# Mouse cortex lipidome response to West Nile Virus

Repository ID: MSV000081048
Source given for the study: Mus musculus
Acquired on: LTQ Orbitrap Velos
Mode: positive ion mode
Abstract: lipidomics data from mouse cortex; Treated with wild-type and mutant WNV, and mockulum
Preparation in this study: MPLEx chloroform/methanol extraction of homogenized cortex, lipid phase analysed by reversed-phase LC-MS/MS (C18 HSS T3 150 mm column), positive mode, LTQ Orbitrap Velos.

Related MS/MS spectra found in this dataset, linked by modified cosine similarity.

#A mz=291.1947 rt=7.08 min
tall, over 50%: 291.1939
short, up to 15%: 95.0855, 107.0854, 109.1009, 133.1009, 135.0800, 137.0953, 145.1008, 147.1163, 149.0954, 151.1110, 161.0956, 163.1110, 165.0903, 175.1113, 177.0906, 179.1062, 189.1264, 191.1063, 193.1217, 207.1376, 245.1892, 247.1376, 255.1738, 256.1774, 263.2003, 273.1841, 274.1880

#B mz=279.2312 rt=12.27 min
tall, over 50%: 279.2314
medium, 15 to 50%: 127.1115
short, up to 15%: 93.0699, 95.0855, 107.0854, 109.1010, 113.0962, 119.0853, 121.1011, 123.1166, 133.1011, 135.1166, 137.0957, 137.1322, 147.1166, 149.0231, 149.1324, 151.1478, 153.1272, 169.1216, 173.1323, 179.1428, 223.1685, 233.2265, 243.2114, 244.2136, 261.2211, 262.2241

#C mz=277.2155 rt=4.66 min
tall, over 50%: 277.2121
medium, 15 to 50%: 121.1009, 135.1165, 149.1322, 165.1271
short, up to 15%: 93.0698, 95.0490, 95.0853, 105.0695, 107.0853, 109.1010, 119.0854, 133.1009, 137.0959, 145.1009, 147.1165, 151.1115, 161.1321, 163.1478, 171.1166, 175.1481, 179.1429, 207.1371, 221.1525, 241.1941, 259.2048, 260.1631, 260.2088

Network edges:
B - C: 2.0158 (+H2)
A - C: 13.9792 (+O -H2)

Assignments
C: Level 3: C18H28O2 | [M+H]+ | FA 18:4 or isomer. Compound class: fatty acid.
B: Peaks explained: 261.2211 C18H29O+, 135.1166 C10H15+, 127.1115 C8H15O+, 123.1166 C9H15+, 109.1010 C8H13+, 95.0855 C7H11+. Ion formula C18H31O2+; adduct and structure open. Class: Fatty Acyls.
A: Ion formula C18H27O3+; adduct and structure open.
